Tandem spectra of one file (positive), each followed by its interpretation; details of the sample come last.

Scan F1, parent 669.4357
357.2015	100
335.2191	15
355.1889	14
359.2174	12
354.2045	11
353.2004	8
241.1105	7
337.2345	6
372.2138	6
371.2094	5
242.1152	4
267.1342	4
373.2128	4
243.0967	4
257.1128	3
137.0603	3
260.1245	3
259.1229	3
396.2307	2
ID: No confident match or formula. Eluted at 8.3 min.

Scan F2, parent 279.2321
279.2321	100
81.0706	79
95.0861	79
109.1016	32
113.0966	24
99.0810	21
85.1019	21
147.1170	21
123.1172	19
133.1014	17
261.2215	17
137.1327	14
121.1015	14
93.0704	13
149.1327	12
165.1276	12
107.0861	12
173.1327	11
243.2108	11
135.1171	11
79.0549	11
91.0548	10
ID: Ion formula C18H31O2+; adduct and structure open. Eluted at 8.3 min.
Fragment ions: 79.0549: C6H7+; 81.0706: C6H9+; 85.1019: C6H13+; 91.0548: C7H7+; 93.0704: C7H9+; 95.0861: C7H11+; 99.0810: C6H11O+; 107.0861: C8H11+; 109.1016: C8H13+; 113.0966: C7H13O+; 121.1015: C9H13+; 123.1172: C9H15+; 133.1014: C10H13+; 135.1171: C10H15+; 137.1327: C10H17+; 147.1170: C11H15+; 149.1327: C11H17+; 165.1276: C11H17O+; 243.2108: C18H27+ loss of 2 H2O; 261.2215: C18H29O+ loss of H2O; 279.2321: C18H31O2+ (precursor)

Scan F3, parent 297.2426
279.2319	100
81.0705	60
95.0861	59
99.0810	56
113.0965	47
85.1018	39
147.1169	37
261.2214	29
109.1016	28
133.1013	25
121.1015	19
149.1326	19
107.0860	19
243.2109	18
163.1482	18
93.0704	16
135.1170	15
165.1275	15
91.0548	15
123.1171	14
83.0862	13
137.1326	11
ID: Ion formula C18H33O3+; adduct and structure open. Eluted at 8.3 min.
Fragment ions: 81.0705: C6H9+; 83.0862: C6H11+; 85.1018: C6H13+; 91.0548: C7H7+; 93.0704: C7H9+; 95.0861: C7H11+; 99.0810: C6H11O+; 107.0860: C8H11+; 109.1016: C8H13+; 113.0965: C7H13O+; 121.1015: C9H13+; 123.1171: C9H15+; 133.1013: C10H13+; 135.1170: C10H15+; 137.1326: C10H17+; 147.1169: C11H15+; 149.1326: C11H17+; 163.1482: C12H19+; 165.1275: C11H17O+; 243.2109: C18H27+ loss of 3 H2O; 261.2214: C18H29O+ loss of 2 H2O; 279.2319: C18H31O2+ loss of H2O

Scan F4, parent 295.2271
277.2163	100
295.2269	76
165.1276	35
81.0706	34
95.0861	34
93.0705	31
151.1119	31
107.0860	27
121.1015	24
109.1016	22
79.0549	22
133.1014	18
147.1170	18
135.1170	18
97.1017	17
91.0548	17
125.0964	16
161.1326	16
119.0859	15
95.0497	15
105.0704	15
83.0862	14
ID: Ion formula C18H31O3+; adduct and structure open. Eluted at 8.4 min.
Fragment ions: 79.0549: C6H7+; 81.0706: C6H9+; 83.0862: C6H11+; 91.0548: C7H7+; 93.0705: C7H9+; 95.0497: C6H7O+; 95.0861: C7H11+; 97.1017: C7H13+; 105.0704: C8H9+; 107.0860: C8H11+; 109.1016: C8H13+; 119.0859: C9H11+; 121.1015: C9H13+; 125.0964: C8H13O+; 133.1014: C10H13+; 135.1170: C10H15+; 147.1170: C11H15+; 151.1119: C10H15O+; 161.1326: C12H17+; 165.1276: C11H17O+; 277.2163: C18H29O2+ loss of H2O; 295.2269: C18H31O3+ (precursor)

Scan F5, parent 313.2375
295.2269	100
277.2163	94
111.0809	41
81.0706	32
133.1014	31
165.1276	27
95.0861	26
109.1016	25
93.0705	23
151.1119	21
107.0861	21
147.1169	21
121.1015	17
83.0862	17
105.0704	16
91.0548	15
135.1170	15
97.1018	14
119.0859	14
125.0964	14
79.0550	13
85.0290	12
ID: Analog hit: FA 18:2;O3 | [M+H-H2O]+ | delta +2.0157 | +H2. That gives C18H33O4+. Suggests two more hydrogens (a reduced form). The link is tentative. Eluted at 8.4 min.
Fragment ions: 79.0550: C6H7+; 81.0706: C6H9+; 83.0862: C6H11+; 91.0548: C7H7+; 93.0705: C7H9+; 95.0861: C7H11+; 97.1018: C7H13+; 105.0704: C8H9+; 107.0861: C8H11+; 109.1016: C8H13+; 111.0809: C7H11O+; 119.0859: C9H11+; 121.1015: C9H13+; 125.0964: C8H13O+; 133.1014: C10H13+; 135.1170: C10H15+; 147.1169: C11H15+; 151.1119: C10H15O+; 165.1276: C11H17O+; 277.2163: C18H29O2+ loss of 2 H2O; 295.2269: C18H31O3+ loss of H2O

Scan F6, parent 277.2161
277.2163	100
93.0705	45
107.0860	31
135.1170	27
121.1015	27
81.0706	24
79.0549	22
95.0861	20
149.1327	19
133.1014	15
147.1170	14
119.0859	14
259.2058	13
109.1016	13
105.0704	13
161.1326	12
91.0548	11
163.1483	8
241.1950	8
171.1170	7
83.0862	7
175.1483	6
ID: Ion formula C18H29O2+; adduct and structure open. Possibly an in-source product of F4. Eluted at 8.4 min.
Fragment ions: 79.0549: C6H7+; 81.0706: C6H9+; 83.0862: C6H11+; 91.0548: C7H7+; 93.0705: C7H9+; 95.0861: C7H11+; 105.0704: C8H9+; 107.0860: C8H11+; 109.1016: C8H13+; 119.0859: C9H11+; 121.1015: C9H13+; 133.1014: C10H13+; 135.1170: C10H15+; 147.1170: C11H15+; 149.1327: C11H17+; 161.1326: C12H17+; 163.1483: C12H19+; 175.1483: C13H19+; 241.1950: C18H25+ loss of 2 H2O; 259.2058: C18H27O+ loss of H2O; 277.2163: C18H29O2+ (precursor)

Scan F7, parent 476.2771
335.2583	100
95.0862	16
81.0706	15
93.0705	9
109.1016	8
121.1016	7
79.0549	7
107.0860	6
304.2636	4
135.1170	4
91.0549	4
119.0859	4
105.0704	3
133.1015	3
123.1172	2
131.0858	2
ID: Fragments are those of a lysophosphatidylethanolamine. Mass fits LPE 18:3, C23H42NO7P, as [M+H]+. Eluted at 8.4 min.
Fragment ions: 79.0549: C6H7+; 81.0706: C6H9+; 93.0705: C7H9+; 95.0862: C7H11+; 107.0860: C8H11+; 109.1016: C8H13+; 121.1016: C9H13+; 304.2636: C20H34NO+; 335.2583: C21H35O3+

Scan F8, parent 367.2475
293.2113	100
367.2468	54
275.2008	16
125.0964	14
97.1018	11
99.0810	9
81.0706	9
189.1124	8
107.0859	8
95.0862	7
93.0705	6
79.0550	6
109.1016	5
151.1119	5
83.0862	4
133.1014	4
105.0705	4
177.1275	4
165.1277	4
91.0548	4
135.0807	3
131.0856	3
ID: Ion formula C21H35O5+; adduct and structure open. Eluted at 8.4 min.
Fragment ions: 79.0550: C6H7+; 81.0706: C6H9+; 83.0862: C6H11+; 93.0705: C7H9+; 95.0862: C7H11+; 97.1018: C7H13+; 99.0810: C6H11O+; 107.0859: C8H11+; 109.1016: C8H13+; 125.0964: C8H13O+; 151.1119: C10H15O+; 189.1124: C9H17O4+; 275.2008: C18H27O2+ loss of C3H8O3; 293.2113: C18H29O3+ loss of C3H6O2; 367.2468: C21H35O5+ (precursor)

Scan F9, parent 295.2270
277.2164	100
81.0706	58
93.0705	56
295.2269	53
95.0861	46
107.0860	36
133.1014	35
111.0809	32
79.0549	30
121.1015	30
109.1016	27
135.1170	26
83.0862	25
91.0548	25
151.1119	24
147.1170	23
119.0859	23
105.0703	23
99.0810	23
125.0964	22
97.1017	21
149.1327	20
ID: Ion formula C18H31O3+; adduct and structure open. Eluted at 8.4 min.
Fragment ions: 79.0549: C6H7+; 81.0706: C6H9+; 83.0862: C6H11+; 91.0548: C7H7+; 93.0705: C7H9+; 95.0861: C7H11+; 97.1017: C7H13+; 99.0810: C6H11O+; 105.0703: C8H9+; 107.0860: C8H11+; 109.1016: C8H13+; 111.0809: C7H11O+; 119.0859: C9H11+; 121.1015: C9H13+; 125.0964: C8H13O+; 133.1014: C10H13+; 135.1170: C10H15+; 147.1170: C11H15+; 149.1327: C11H17+; 151.1119: C10H15O+; 277.2164: C18H29O2+ loss of H2O; 295.2269: C18H31O3+ (precursor)

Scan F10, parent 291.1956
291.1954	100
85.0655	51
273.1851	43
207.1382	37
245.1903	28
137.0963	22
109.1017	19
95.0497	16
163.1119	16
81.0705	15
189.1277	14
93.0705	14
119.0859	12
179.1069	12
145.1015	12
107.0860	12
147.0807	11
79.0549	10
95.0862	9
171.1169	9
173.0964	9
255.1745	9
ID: Ion formula C18H27O3+; adduct and structure open. Eluted at 8.4 min.
Fragment ions: 79.0549: C6H7+; 81.0705: C6H9+; 85.0655: C5H9O+; 93.0705: C7H9+; 95.0497: C6H7O+; 95.0862: C7H11+; 107.0860: C8H11+; 109.1017: C8H13+; 119.0859: C9H11+; 137.0963: C9H13O+; 145.1015: C11H13+; 147.0807: C10H11O+; 163.1119: C11H15O+; 171.1169: C13H15+; 173.0964: C12H13O+; 179.1069: C11H15O2+; 189.1277: C13H17O+; 207.1382: C13H19O2+ loss of C5H8O; 245.1903: C17H25O+ loss of CH2O2; 255.1745: C18H23O+ loss of 2 H2O; 273.1851: C18H25O2+ loss of H2O; 291.1954: C18H27O3+ (precursor)

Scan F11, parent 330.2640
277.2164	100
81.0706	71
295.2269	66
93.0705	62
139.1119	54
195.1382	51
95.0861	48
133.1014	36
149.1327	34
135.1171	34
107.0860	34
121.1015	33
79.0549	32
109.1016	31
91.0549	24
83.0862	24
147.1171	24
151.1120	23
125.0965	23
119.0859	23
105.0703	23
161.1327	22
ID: C18H36NO4+; most likely C18H32O4 as [M+NH4]+. No structure assigned. Eluted at 8.5 min.
Fragment ions: 79.0549: C6H7+; 81.0706: C6H9+; 83.0862: C6H11+; 91.0549: C7H7+; 93.0705: C7H9+; 95.0861: C7H11+; 105.0703: C8H9+; 107.0860: C8H11+; 109.1016: C8H13+; 119.0859: C9H11+; 121.1015: C9H13+; 125.0965: C8H13O+; 133.1014: C10H13+; 135.1171: C10H15+; 139.1119: C9H15O+; 147.1171: C11H15+; 149.1327: C11H17+; 151.1120: C10H15O+; 161.1327: C12H17+; 277.2164: C18H29O2+ loss of 2 H2O + NH3; 295.2269: C18H31O3+ loss of H2O + NH3

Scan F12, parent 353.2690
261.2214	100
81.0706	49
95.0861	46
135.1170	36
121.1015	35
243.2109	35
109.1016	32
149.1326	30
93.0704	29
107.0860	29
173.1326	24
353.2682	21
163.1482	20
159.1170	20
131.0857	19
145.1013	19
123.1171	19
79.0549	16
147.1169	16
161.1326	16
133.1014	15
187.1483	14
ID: Ion formula C21H37O4+; adduct and structure open. Class: Fatty Acyls. Eluted at 8.5 min.
Fragment ions: 79.0549: C6H7+; 81.0706: C6H9+; 93.0704: C7H9+; 95.0861: C7H11+; 107.0860: C8H11+; 109.1016: C8H13+; 121.1015: C9H13+; 123.1171: C9H15+; 131.0857: C10H11+; 133.1014: C10H13+; 135.1170: C10H15+; 145.1013: C11H13+; 147.1169: C11H15+; 149.1326: C11H17+; 159.1170: C12H15+; 161.1326: C12H17+; 163.1482: C12H19+; 173.1326: C13H17+; 187.1483: C14H19+; 243.2109: C18H27+; 261.2214: C18H29O+ loss of C3H8O3; 353.2682: C21H37O4+ (precursor)

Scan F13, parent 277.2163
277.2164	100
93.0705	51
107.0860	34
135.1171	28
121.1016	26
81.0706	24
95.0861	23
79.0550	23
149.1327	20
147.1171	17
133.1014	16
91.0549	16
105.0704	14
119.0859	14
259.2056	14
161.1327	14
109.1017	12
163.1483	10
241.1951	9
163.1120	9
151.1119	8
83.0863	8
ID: Ion formula C18H29O2+; adduct and structure open. Eluted at 8.5 min.
Fragment ions: 79.0550: C6H7+; 81.0706: C6H9+; 83.0863: C6H11+; 91.0549: C7H7+; 93.0705: C7H9+; 95.0861: C7H11+; 105.0704: C8H9+; 107.0860: C8H11+; 109.1017: C8H13+; 119.0859: C9H11+; 121.1016: C9H13+; 133.1014: C10H13+; 135.1171: C10H15+; 147.1171: C11H15+; 149.1327: C11H17+; 151.1119: C10H15O+; 161.1327: C12H17+; 163.1120: C11H15O+; 163.1483: C12H19+; 241.1951: C18H25+ loss of 2 H2O; 259.2056: C18H27O+ loss of H2O; 277.2164: C18H29O2+ (precursor)

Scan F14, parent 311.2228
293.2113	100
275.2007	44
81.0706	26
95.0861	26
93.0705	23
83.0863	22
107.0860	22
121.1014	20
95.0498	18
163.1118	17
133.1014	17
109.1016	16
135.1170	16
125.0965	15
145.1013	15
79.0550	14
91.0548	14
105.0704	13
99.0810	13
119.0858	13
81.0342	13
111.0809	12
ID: Ion formula C18H31O4+; adduct and structure open. Eluted at 8.5 min.
Fragment ions: 79.0550: C6H7+; 81.0342: C5H5O+; 81.0706: C6H9+; 83.0863: C6H11+; 91.0548: C7H7+; 93.0705: C7H9+; 95.0498: C6H7O+; 95.0861: C7H11+; 99.0810: C6H11O+; 105.0704: C8H9+; 107.0860: C8H11+; 109.1016: C8H13+; 111.0809: C7H11O+; 119.0858: C9H11+; 121.1014: C9H13+; 125.0965: C8H13O+; 133.1014: C10H13+; 135.1170: C10H15+; 145.1013: C11H13+; 163.1118: C11H15O+; 275.2007: C18H27O2+ loss of 2 H2O; 293.2113: C18H29O3+ loss of H2O

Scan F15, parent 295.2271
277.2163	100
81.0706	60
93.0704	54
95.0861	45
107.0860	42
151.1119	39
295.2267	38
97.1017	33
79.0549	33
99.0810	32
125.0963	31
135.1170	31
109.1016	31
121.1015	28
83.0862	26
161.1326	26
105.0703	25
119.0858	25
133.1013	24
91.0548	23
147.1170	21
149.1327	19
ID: Ion formula C18H31O3+; adduct and structure open. Eluted at 8.5 min.
Fragment ions: 79.0549: C6H7+; 81.0706: C6H9+; 83.0862: C6H11+; 91.0548: C7H7+; 93.0704: C7H9+; 95.0861: C7H11+; 97.1017: C7H13+; 99.0810: C6H11O+; 105.0703: C8H9+; 107.0860: C8H11+; 109.1016: C8H13+; 119.0858: C9H11+; 121.1015: C9H13+; 125.0963: C8H13O+; 133.1013: C10H13+; 135.1170: C10H15+; 147.1170: C11H15+; 149.1327: C11H17+; 151.1119: C10H15O+; 161.1326: C12H17+; 277.2163: C18H29O2+ loss of H2O; 295.2267: C18H31O3+ (precursor)

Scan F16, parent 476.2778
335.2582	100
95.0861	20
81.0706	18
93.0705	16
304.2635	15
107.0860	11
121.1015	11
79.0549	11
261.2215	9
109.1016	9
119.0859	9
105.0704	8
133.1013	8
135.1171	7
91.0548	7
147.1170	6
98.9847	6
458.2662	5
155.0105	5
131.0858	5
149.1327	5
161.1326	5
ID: [M+H]+ of LPE 18:3, C23H42NO7P (rule-based lipid annotation). Eluted at 8.5 min.
Fragment ions: 79.0549: C6H7+; 81.0706: C6H9+; 91.0548: C7H7+; 93.0705: C7H9+; 95.0861: C7H11+; 98.9847: H4O4P+; 105.0704: C8H9+; 107.0860: C8H11+; 109.1016: C8H13+; 119.0859: C9H11+; 121.1015: C9H13+; 131.0858: C10H11+; 133.1013: C10H13+; 135.1171: C10H15+; 147.1170: C11H15+; 149.1327: C11H17+; 155.0105: C3H8O5P+; 161.1326: C12H17+; 261.2215: C18H29O+; 304.2635: C20H34NO+; 335.2582: C21H35O3+; 458.2662: C23H41NO6P+ loss of H2O

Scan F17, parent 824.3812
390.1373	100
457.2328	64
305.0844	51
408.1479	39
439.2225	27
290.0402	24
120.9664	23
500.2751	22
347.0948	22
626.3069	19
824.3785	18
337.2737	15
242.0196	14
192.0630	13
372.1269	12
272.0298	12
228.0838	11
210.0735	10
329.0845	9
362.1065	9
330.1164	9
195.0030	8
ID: No confident match or formula. Eluted at 8.6 min.

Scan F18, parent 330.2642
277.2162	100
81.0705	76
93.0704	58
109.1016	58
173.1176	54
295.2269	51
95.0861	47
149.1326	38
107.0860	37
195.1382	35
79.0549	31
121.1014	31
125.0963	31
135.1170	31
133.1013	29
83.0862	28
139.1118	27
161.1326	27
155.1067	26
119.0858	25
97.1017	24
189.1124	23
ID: C18H36NO4+; most likely C18H32O4 as [M+NH4]+. No structure assigned. Eluted at 8.6 min.
Fragment ions: 79.0549: C6H7+; 81.0705: C6H9+; 83.0862: C6H11+; 93.0704: C7H9+; 95.0861: C7H11+; 97.1017: C7H13+; 107.0860: C8H11+; 109.1016: C8H13+; 119.0858: C9H11+; 121.1014: C9H13+; 125.0963: C8H13O+; 133.1013: C10H13+; 135.1170: C10H15+; 139.1118: C9H15O+; 149.1326: C11H17+; 155.1067: C9H15O2+; 161.1326: C12H17+; 173.1176: C9H17O3+; 189.1124: C9H17O4+; 277.2162: C18H29O2+ loss of 2 H2O + NH3; 295.2269: C18H31O3+ loss of H2O + NH3

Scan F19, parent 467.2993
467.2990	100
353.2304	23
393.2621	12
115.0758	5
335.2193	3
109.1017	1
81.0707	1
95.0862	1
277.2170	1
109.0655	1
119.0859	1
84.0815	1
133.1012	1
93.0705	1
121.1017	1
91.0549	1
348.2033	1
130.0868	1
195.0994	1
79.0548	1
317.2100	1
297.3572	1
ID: C24H44NaO7+; most likely C24H44O7 as [M+Na]+. No structure assigned. Eluted at 8.6 min.
Fragment ions: 81.0707: C6H9+; 95.0862: C7H11+; 109.1017: C8H13+; 115.0758: C6H11O2+; 277.2170: C18H29O2+; 335.2193: C18H32NaO4+; 353.2304: C18H34NaO5+; 393.2621: C21H38NaO5+ loss of C3H6O2; 467.2990: C24H44NaO7+ (precursor)

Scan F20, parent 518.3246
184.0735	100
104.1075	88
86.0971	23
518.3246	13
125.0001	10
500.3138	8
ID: LPC 18:3, C26H48NO7P, [M+H]+; lysophosphatidylcholine by its class-specific fragments. Eluted at 8.6 min.
Fragment ions: 86.0971: C5H12N+; 104.1075: C5H14NO+; 125.0001: C2H6O4P+; 184.0735: C5H15NO4P+; 500.3138: C26H47NO6P+ loss of H2O; 518.3246: C26H49NO7P+ (precursor)

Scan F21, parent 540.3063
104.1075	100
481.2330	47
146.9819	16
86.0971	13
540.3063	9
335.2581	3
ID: Ion formula C26H48NNaO7P+; adduct and structure open. Eluted at 8.6 min.
Fragment ions: 86.0971: C5H12N+; 104.1075: C5H14NO+; 146.9819: C2H5NaO4P+; 481.2330: C23H39NaO7P+ loss of C3H9N; 540.3063: C26H48NNaO7P+ (precursor)

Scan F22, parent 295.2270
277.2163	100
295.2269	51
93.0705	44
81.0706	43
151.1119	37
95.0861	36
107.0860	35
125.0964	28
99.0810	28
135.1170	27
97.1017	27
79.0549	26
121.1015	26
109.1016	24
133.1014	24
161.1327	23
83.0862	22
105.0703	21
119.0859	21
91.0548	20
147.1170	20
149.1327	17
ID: Ion formula C18H31O3+; adduct and structure open. Eluted at 8.6 min.
Fragment ions: 79.0549: C6H7+; 81.0706: C6H9+; 83.0862: C6H11+; 91.0548: C7H7+; 93.0705: C7H9+; 95.0861: C7H11+; 97.1017: C7H13+; 99.0810: C6H11O+; 105.0703: C8H9+; 107.0860: C8H11+; 109.1016: C8H13+; 119.0859: C9H11+; 121.1015: C9H13+; 125.0964: C8H13O+; 133.1014: C10H13+; 135.1170: C10H15+; 147.1170: C11H15+; 149.1327: C11H17+; 151.1119: C10H15O+; 161.1327: C12H17+; 277.2163: C18H29O2+ loss of H2O; 295.2269: C18H31O3+ (precursor)

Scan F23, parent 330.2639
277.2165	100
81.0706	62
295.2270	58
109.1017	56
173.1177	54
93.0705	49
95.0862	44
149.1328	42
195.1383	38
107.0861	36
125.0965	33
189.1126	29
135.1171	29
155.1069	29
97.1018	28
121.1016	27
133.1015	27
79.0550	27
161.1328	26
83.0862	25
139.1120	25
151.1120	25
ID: C18H36NO4+; most likely C18H32O4 as [M+NH4]+. No structure assigned. Eluted at 8.7 min.
Fragment ions: 79.0550: C6H7+; 81.0706: C6H9+; 83.0862: C6H11+; 93.0705: C7H9+; 95.0862: C7H11+; 97.1018: C7H13+; 107.0861: C8H11+; 109.1017: C8H13+; 121.1016: C9H13+; 125.0965: C8H13O+; 133.1015: C10H13+; 135.1171: C10H15+; 139.1120: C9H15O+; 149.1328: C11H17+; 151.1120: C10H15O+; 155.1069: C9H15O2+; 161.1328: C12H17+; 173.1177: C9H17O3+; 189.1126: C9H17O4+; 277.2165: C18H29O2+ loss of 2 H2O + NH3; 295.2270: C18H31O3+ loss of H2O + NH3

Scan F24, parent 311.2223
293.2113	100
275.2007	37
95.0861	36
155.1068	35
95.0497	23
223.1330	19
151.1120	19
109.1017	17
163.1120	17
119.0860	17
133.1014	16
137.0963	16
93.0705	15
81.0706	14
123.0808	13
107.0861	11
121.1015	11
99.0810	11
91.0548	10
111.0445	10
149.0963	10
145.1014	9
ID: Ion formula C18H31O4+; adduct and structure open. Eluted at 8.7 min.
Fragment ions: 81.0706: C6H9+; 91.0548: C7H7+; 93.0705: C7H9+; 95.0497: C6H7O+; 95.0861: C7H11+; 99.0810: C6H11O+; 107.0861: C8H11+; 109.1017: C8H13+; 111.0445: C6H7O2+; 119.0860: C9H11+; 121.1015: C9H13+; 123.0808: C8H11O+; 133.1014: C10H13+; 137.0963: C9H13O+; 145.1014: C11H13+; 149.0963: C10H13O+; 151.1120: C10H15O+; 155.1068: C9H15O2+; 163.1120: C11H15O+; 223.1330: C13H19O3+ loss of C5H12O; 275.2007: C18H27O2+ loss of 2 H2O; 293.2113: C18H29O3+ loss of H2O

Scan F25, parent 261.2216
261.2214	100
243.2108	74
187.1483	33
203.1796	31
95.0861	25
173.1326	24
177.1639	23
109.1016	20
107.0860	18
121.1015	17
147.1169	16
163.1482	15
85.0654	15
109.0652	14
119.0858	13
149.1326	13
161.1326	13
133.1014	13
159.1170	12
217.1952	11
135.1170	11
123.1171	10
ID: Ion formula C18H29O+; adduct and structure open. Eluted at 8.7 min.
Fragment ions: 85.0654: C5H9O+; 95.0861: C7H11+; 107.0860: C8H11+; 109.0652: C7H9O+; 109.1016: C8H13+; 119.0858: C9H11+; 121.1015: C9H13+; 123.1171: C9H15+; 133.1014: C10H13+; 135.1170: C10H15+; 147.1169: C11H15+; 149.1326: C11H17+; 159.1170: C12H15+; 161.1326: C12H17+; 163.1482: C12H19+ loss of C6H10O; 173.1326: C13H17+ loss of C5H12O; 177.1639: C13H21+ loss of C5H8O; 187.1483: C14H19+ loss of C4H10O; 203.1796: C15H23+ loss of C3H6O; 217.1952: C16H25+ loss of C2H4O; 243.2108: C18H27+ loss of H2O; 261.2214: C18H29O+ (precursor)

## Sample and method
Source: Mus musculus
Acquired on: Q Exactive
Study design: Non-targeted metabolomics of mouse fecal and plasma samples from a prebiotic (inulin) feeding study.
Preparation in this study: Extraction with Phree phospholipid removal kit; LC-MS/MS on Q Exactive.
Sample: extract: Phree phospholipid removal kit; treatment: inulin prebiotic
Dataset: Plasma and Fecal Samples
MassIVE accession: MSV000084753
